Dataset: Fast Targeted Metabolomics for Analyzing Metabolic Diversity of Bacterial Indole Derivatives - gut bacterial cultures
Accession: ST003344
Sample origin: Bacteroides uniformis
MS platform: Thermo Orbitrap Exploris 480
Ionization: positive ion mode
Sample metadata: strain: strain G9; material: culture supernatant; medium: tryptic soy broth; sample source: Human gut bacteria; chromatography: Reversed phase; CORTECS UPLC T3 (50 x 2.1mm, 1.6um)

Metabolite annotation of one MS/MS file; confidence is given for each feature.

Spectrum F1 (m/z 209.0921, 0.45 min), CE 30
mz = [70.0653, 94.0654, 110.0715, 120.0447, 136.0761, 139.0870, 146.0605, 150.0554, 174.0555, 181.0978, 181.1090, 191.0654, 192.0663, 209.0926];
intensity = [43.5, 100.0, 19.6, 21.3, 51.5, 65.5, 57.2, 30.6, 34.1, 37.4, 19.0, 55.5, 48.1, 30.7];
label = ["", "C6H8N+", "", "C7H6NO+ (loss of C3H7NO2)", "C8H10NO+ (loss of C2H3NO2)", "", "C9H8NO+ (loss of CH5NO2)", "C8H8NO2+ (loss of C2H5NO)", "C10H8NO2+ (loss of H2O + NH3)", "", "", "", "C10H10NO3+ (loss of NH3)", "precursor"]
What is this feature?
C10H12N2O3, [M+H]+: Kynurenine or an isomer (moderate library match). c1cccc(N)c1C(=O)CC(N)C(=O)O. Compound class: Organic oxygen compounds / Organooxygen compounds.

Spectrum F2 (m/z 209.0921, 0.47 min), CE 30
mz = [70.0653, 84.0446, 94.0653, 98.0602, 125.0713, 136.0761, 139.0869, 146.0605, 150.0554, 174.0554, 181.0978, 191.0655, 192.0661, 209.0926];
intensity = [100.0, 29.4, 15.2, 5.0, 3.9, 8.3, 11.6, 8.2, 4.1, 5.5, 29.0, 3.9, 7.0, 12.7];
label = ["C4H8N+", "C4H6NO+", "C6H8N+", "C5H8NO+", "", "C8H10NO+ (loss of C2H3NO2)", "C7H11N2O+ (loss of C3H2O2)", "C9H8NO+ (loss of CH5NO2)", "C8H8NO2+ (loss of C2H5NO)", "C10H8NO2+ (loss of H2O + NH3)", "C9H13N2O2+ (loss of CO)", "", "C10H10NO3+ (loss of NH3)", "precursor"]
Annotation?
Ion formula C10H13N2O3+; adduct and structure open. Class: Carboxylic acids and derivatives.
Ranked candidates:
  1,7-diazatricyclo[7.3.0.03,7]dodecane-2,6,8-trione, O=C1C2CCC(=O)N2C(=O)C2CCCN12 as [M+H]+ 21%
  Cyclo(Pro-Glu), O=C(O)CCC1NC(=O)C2CCCN2C1=O as [M+H-H2O]+ 10%
  PyroGlu-Pro, O=C1CCC(C(=O)N2CCCC2C(=O)O)N1 as [M+H-H2O]+ 6%
  none of these 63%

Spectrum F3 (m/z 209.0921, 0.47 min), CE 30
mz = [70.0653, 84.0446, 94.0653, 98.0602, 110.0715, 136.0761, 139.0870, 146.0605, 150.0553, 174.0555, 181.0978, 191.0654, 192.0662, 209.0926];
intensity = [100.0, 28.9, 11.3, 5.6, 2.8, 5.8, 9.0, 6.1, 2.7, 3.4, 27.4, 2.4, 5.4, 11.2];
label = ["C4H8N+", "C4H6NO+", "C6H8N+", "C5H8NO+", "", "C8H10NO+ (loss of C2H3NO2)", "C7H11N2O+ (loss of C3H2O2)", "C9H8NO+ (loss of CH5NO2)", "", "", "C9H13N2O2+ (loss of CO)", "", "C10H10NO3+ (loss of NH3)", "precursor"]
Best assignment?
Ion formula C10H13N2O3+; adduct and structure open. Class: Carboxylic acids and derivatives.
Ranked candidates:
  1,7-diazatricyclo[7.3.0.03,7]dodecane-2,6,8-trione, O=C1C2CCC(=O)N2C(=O)C2CCCN12 as [M+H]+ 21%
  Cyclo(Pro-Glu), O=C(O)CCC1NC(=O)C2CCCN2C1=O as [M+H-H2O]+ 10%
  PyroGlu-Pro, O=C1CCC(C(=O)N2CCCC2C(=O)O)N1 as [M+H-H2O]+ 6%
  none of these 63%

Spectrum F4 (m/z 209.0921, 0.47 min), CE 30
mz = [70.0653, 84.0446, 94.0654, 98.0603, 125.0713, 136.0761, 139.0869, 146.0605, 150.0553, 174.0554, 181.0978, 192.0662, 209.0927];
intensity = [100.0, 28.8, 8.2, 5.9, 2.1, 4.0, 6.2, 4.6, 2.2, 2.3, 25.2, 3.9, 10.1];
label = ["C4H8N+", "C4H6NO+", "C6H8N+", "C5H8NO+", "", "C8H10NO+ (loss of C2H3NO2)", "C7H11N2O+ (loss of C3H2O2)", "C9H8NO+ (loss of CH5NO2)", "", "", "C9H13N2O2+ (loss of CO)", "", "precursor"]
Which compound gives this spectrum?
Ion formula C10H13N2O3+; adduct and structure open. Class: Carboxylic acids and derivatives.
Ranked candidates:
  1,7-diazatricyclo[7.3.0.03,7]dodecane-2,6,8-trione, O=C1C2CCC(=O)N2C(=O)C2CCCN12 as [M+H]+ 21%
  Cyclo(Pro-Glu), O=C(O)CCC1NC(=O)C2CCCN2C1=O as [M+H-H2O]+ 10%
  PyroGlu-Pro, O=C1CCC(C(=O)N2CCCC2C(=O)O)N1 as [M+H-H2O]+ 6%
  none of these 63%

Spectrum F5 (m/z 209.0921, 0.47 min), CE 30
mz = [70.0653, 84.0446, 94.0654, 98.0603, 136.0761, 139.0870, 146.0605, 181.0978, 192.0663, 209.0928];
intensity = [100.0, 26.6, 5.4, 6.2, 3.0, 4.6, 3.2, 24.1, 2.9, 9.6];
label = ["C4H8N+", "C4H6NO+", "C6H8N+", "C5H8NO+", "", "C7H11N2O+ (loss of C3H2O2)", "", "C9H13N2O2+ (loss of CO)", "", "precursor"]
What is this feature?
Ion formula C10H13N2O3+; adduct and structure open. Class: Carboxylic acids and derivatives.
Ranked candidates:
  1,7-diazatricyclo[7.3.0.03,7]dodecane-2,6,8-trione, O=C1C2CCC(=O)N2C(=O)C2CCCN12 as [M+H]+ 21%
  Cyclo(Pro-Glu), O=C(O)CCC1NC(=O)C2CCCN2C1=O as [M+H-H2O]+ 10%
  PyroGlu-Pro, O=C1CCC(C(=O)N2CCCC2C(=O)O)N1 as [M+H-H2O]+ 6%
  none of these 63%

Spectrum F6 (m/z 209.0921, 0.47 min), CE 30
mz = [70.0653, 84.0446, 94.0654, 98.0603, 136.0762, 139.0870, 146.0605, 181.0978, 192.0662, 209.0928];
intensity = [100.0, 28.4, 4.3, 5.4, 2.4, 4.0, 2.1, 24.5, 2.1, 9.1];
label = ["C4H8N+", "C4H6NO+", "C6H8N+", "C5H8NO+", "", "", "", "C9H13N2O2+ (loss of CO)", "", "precursor"]
What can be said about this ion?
Ion formula C10H13N2O3+; adduct and structure open. Class: Carboxylic acids and derivatives.
Ranked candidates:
  1,7-diazatricyclo[7.3.0.03,7]dodecane-2,6,8-trione, O=C1C2CCC(=O)N2C(=O)C2CCCN12 as [M+H]+ 21%
  Cyclo(Pro-Glu), O=C(O)CCC1NC(=O)C2CCCN2C1=O as [M+H-H2O]+ 10%
  PyroGlu-Pro, O=C1CCC(C(=O)N2CCCC2C(=O)O)N1 as [M+H-H2O]+ 6%
  none of these 63%

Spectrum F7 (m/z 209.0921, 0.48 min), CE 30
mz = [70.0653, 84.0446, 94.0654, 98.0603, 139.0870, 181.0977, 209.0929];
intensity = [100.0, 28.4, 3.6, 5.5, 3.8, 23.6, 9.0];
label = ["C4H8N+", "C4H6NO+", "", "C5H8NO+", "", "C9H13N2O2+ (loss of CO)", "precursor"]
Identity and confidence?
Ion formula C10H13N2O3+; adduct and structure open. Class: Carboxylic acids and derivatives.
Ranked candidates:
  1,7-diazatricyclo[7.3.0.03,7]dodecane-2,6,8-trione, O=C1C2CCC(=O)N2C(=O)C2CCCN12 as [M+H]+ 21%
  Cyclo(Pro-Glu), O=C(O)CCC1NC(=O)C2CCCN2C1=O as [M+H-H2O]+ 10%
  PyroGlu-Pro, O=C1CCC(C(=O)N2CCCC2C(=O)O)N1 as [M+H-H2O]+ 6%
  none of these 63%

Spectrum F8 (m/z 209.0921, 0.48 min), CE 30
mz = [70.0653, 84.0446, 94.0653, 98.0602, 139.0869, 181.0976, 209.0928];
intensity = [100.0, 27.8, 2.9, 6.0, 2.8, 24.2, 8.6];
label = ["C4H8N+", "C4H6NO+", "", "C5H8NO+", "", "C9H13N2O2+ (loss of CO)", "precursor"]
What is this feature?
Ion formula C10H13N2O3+; adduct and structure open. Class: Carboxylic acids and derivatives.
Ranked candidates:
  1,7-diazatricyclo[7.3.0.03,7]dodecane-2,6,8-trione, O=C1C2CCC(=O)N2C(=O)C2CCCN12 as [M+H]+ 21%
  Cyclo(Pro-Glu), O=C(O)CCC1NC(=O)C2CCCN2C1=O as [M+H-H2O]+ 10%
  PyroGlu-Pro, O=C1CCC(C(=O)N2CCCC2C(=O)O)N1 as [M+H-H2O]+ 6%
  none of these 63%

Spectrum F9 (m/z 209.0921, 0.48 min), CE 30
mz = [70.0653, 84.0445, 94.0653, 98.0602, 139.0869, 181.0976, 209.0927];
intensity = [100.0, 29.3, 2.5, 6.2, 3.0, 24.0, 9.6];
label = ["C4H8N+", "C4H6NO+", "", "C5H8NO+", "", "C9H13N2O2+ (loss of CO)", "precursor"]
What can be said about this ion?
Ion formula C10H13N2O3+; adduct and structure open. Class: Carboxylic acids and derivatives.
Ranked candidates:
  1,7-diazatricyclo[7.3.0.03,7]dodecane-2,6,8-trione, O=C1C2CCC(=O)N2C(=O)C2CCCN12 as [M+H]+ 21%
  Cyclo(Pro-Glu), O=C(O)CCC1NC(=O)C2CCCN2C1=O as [M+H-H2O]+ 10%
  PyroGlu-Pro, O=C1CCC(C(=O)N2CCCC2C(=O)O)N1 as [M+H-H2O]+ 6%
  none of these 63%

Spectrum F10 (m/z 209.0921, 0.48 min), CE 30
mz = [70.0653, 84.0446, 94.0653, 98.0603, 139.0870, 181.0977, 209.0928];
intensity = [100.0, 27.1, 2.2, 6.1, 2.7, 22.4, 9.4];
label = ["C4H8N+", "C4H6NO+", "", "C5H8NO+", "", "C9H13N2O2+ (loss of CO)", "precursor"]
Annotation?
Ion formula C10H13N2O3+; adduct and structure open. Class: Carboxylic acids and derivatives.
Ranked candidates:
  1,7-diazatricyclo[7.3.0.03,7]dodecane-2,6,8-trione, O=C1C2CCC(=O)N2C(=O)C2CCCN12 as [M+H]+ 21%
  Cyclo(Pro-Glu), O=C(O)CCC1NC(=O)C2CCCN2C1=O as [M+H-H2O]+ 10%
  PyroGlu-Pro, O=C1CCC(C(=O)N2CCCC2C(=O)O)N1 as [M+H-H2O]+ 6%
  none of these 63%

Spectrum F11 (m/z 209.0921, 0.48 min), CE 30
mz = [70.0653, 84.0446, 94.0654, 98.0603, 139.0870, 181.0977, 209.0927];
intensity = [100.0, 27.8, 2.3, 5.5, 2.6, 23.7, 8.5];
label = ["C4H8N+", "C4H6NO+", "", "C5H8NO+", "", "C9H13N2O2+ (loss of CO)", "precursor"]
Annotation?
Ion formula C10H13N2O3+; adduct and structure open. Class: Carboxylic acids and derivatives.
Ranked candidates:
  1,7-diazatricyclo[7.3.0.03,7]dodecane-2,6,8-trione, O=C1C2CCC(=O)N2C(=O)C2CCCN12 as [M+H]+ 21%
  Cyclo(Pro-Glu), O=C(O)CCC1NC(=O)C2CCCN2C1=O as [M+H-H2O]+ 10%
  PyroGlu-Pro, O=C1CCC(C(=O)N2CCCC2C(=O)O)N1 as [M+H-H2O]+ 6%
  none of these 63%

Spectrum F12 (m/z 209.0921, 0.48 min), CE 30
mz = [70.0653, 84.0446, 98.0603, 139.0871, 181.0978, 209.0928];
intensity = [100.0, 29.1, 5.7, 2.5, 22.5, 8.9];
label = ["C4H8N+", "C4H6NO+", "C5H8NO+", "", "C9H13N2O2+ (loss of CO)", "precursor"]
What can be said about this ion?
Ion formula C10H13N2O3+; adduct and structure open. Class: Carboxylic acids and derivatives.
Ranked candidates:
  1,7-diazatricyclo[7.3.0.03,7]dodecane-2,6,8-trione, O=C1C2CCC(=O)N2C(=O)C2CCCN12 as [M+H]+ 21%
  Cyclo(Pro-Glu), O=C(O)CCC1NC(=O)C2CCCN2C1=O as [M+H-H2O]+ 10%
  PyroGlu-Pro, O=C1CCC(C(=O)N2CCCC2C(=O)O)N1 as [M+H-H2O]+ 6%
  none of these 63%

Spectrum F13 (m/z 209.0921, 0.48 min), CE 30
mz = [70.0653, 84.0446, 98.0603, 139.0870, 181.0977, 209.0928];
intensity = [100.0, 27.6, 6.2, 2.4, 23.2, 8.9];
label = ["C4H8N+", "C4H6NO+", "C5H8NO+", "", "C9H13N2O2+ (loss of CO)", "precursor"]
What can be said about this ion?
Ion formula C10H13N2O3+; adduct and structure open. Class: Carboxylic acids and derivatives.
Ranked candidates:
  1,7-diazatricyclo[7.3.0.03,7]dodecane-2,6,8-trione, O=C1C2CCC(=O)N2C(=O)C2CCCN12 as [M+H]+ 21%
  Cyclo(Pro-Glu), O=C(O)CCC1NC(=O)C2CCCN2C1=O as [M+H-H2O]+ 10%
  PyroGlu-Pro, O=C1CCC(C(=O)N2CCCC2C(=O)O)N1 as [M+H-H2O]+ 6%
  none of these 63%

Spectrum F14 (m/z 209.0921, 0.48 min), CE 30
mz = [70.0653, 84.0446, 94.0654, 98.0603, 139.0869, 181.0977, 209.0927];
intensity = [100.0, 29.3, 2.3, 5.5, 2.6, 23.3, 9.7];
label = ["C4H8N+", "C4H6NO+", "", "C5H8NO+", "", "C9H13N2O2+ (loss of CO)", "precursor"]
Identity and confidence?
Ion formula C10H13N2O3+; adduct and structure open. Class: Carboxylic acids and derivatives.
Ranked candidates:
  1,7-diazatricyclo[7.3.0.03,7]dodecane-2,6,8-trione, O=C1C2CCC(=O)N2C(=O)C2CCCN12 as [M+H]+ 21%
  Cyclo(Pro-Glu), O=C(O)CCC1NC(=O)C2CCCN2C1=O as [M+H-H2O]+ 10%
  PyroGlu-Pro, O=C1CCC(C(=O)N2CCCC2C(=O)O)N1 as [M+H-H2O]+ 6%
  none of these 63%

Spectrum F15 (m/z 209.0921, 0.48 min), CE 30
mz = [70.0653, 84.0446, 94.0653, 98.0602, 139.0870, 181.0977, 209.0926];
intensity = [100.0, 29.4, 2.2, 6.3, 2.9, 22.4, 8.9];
label = ["C4H8N+", "C4H6NO+", "", "C5H8NO+", "", "C9H13N2O2+ (loss of CO)", "precursor"]
What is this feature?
Ion formula C10H13N2O3+; adduct and structure open. Class: Carboxylic acids and derivatives.
Ranked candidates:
  1,7-diazatricyclo[7.3.0.03,7]dodecane-2,6,8-trione, O=C1C2CCC(=O)N2C(=O)C2CCCN12 as [M+H]+ 21%
  Cyclo(Pro-Glu), O=C(O)CCC1NC(=O)C2CCCN2C1=O as [M+H-H2O]+ 10%
  PyroGlu-Pro, O=C1CCC(C(=O)N2CCCC2C(=O)O)N1 as [M+H-H2O]+ 6%
  none of these 63%

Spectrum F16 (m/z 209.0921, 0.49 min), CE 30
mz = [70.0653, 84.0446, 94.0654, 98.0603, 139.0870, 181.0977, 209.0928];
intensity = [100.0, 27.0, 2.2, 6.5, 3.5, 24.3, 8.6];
label = ["C4H8N+", "C4H6NO+", "", "C5H8NO+", "", "C9H13N2O2+ (loss of CO)", "precursor"]
What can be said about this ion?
Ion formula C10H13N2O3+; adduct and structure open. Class: Carboxylic acids and derivatives.
Ranked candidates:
  1,7-diazatricyclo[7.3.0.03,7]dodecane-2,6,8-trione, O=C1C2CCC(=O)N2C(=O)C2CCCN12 as [M+H]+ 21%
  Cyclo(Pro-Glu), O=C(O)CCC1NC(=O)C2CCCN2C1=O as [M+H-H2O]+ 10%
  PyroGlu-Pro, O=C1CCC(C(=O)N2CCCC2C(=O)O)N1 as [M+H-H2O]+ 6%
  none of these 63%

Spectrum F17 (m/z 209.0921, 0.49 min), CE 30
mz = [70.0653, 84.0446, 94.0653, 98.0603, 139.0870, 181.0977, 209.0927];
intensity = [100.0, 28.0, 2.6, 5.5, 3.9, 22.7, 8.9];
label = ["C4H8N+", "C4H6NO+", "", "C5H8NO+", "", "C9H13N2O2+ (loss of CO)", "precursor"]
Which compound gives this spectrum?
Ion formula C10H13N2O3+; adduct and structure open. Class: Carboxylic acids and derivatives.
Ranked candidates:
  1,7-diazatricyclo[7.3.0.03,7]dodecane-2,6,8-trione, O=C1C2CCC(=O)N2C(=O)C2CCCN12 as [M+H]+ 21%
  Cyclo(Pro-Glu), O=C(O)CCC1NC(=O)C2CCCN2C1=O as [M+H-H2O]+ 10%
  PyroGlu-Pro, O=C1CCC(C(=O)N2CCCC2C(=O)O)N1 as [M+H-H2O]+ 6%
  none of these 63%

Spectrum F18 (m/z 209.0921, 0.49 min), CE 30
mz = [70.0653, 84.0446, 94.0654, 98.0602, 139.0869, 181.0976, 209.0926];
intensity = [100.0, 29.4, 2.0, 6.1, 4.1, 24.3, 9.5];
label = ["C4H8N+", "C4H6NO+", "", "C5H8NO+", "C7H11N2O+ (loss of C3H2O2)", "C9H13N2O2+ (loss of CO)", "precursor"]
Best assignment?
Ion formula C10H13N2O3+; adduct and structure open. Class: Carboxylic acids and derivatives.
Ranked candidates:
  1,7-diazatricyclo[7.3.0.03,7]dodecane-2,6,8-trione, O=C1C2CCC(=O)N2C(=O)C2CCCN12 as [M+H]+ 21%
  Cyclo(Pro-Glu), O=C(O)CCC1NC(=O)C2CCCN2C1=O as [M+H-H2O]+ 10%
  PyroGlu-Pro, O=C1CCC(C(=O)N2CCCC2C(=O)O)N1 as [M+H-H2O]+ 6%
  none of these 63%

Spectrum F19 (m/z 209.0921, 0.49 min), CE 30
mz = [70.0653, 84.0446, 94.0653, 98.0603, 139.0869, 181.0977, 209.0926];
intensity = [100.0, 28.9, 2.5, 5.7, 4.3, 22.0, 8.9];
label = ["C4H8N+", "C4H6NO+", "", "C5H8NO+", "C7H11N2O+ (loss of C3H2O2)", "C9H13N2O2+ (loss of CO)", "precursor"]
Annotation?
Ion formula C10H13N2O3+; adduct and structure open. Class: Carboxylic acids and derivatives.
Ranked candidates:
  1,7-diazatricyclo[7.3.0.03,7]dodecane-2,6,8-trione, O=C1C2CCC(=O)N2C(=O)C2CCCN12 as [M+H]+ 21%
  Cyclo(Pro-Glu), O=C(O)CCC1NC(=O)C2CCCN2C1=O as [M+H-H2O]+ 10%
  PyroGlu-Pro, O=C1CCC(C(=O)N2CCCC2C(=O)O)N1 as [M+H-H2O]+ 6%
  none of these 63%

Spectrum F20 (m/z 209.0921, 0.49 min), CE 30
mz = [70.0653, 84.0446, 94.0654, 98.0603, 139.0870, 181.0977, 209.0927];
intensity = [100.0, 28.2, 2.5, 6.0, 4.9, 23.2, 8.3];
label = ["C4H8N+", "C4H6NO+", "", "C5H8NO+", "C7H11N2O+ (loss of C3H2O2)", "C9H13N2O2+ (loss of CO)", "precursor"]
Best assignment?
Ion formula C10H13N2O3+; adduct and structure open. Class: Carboxylic acids and derivatives.
Ranked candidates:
  1,7-diazatricyclo[7.3.0.03,7]dodecane-2,6,8-trione, O=C1C2CCC(=O)N2C(=O)C2CCCN12 as [M+H]+ 21%
  Cyclo(Pro-Glu), O=C(O)CCC1NC(=O)C2CCCN2C1=O as [M+H-H2O]+ 10%
  PyroGlu-Pro, O=C1CCC(C(=O)N2CCCC2C(=O)O)N1 as [M+H-H2O]+ 6%
  none of these 63%
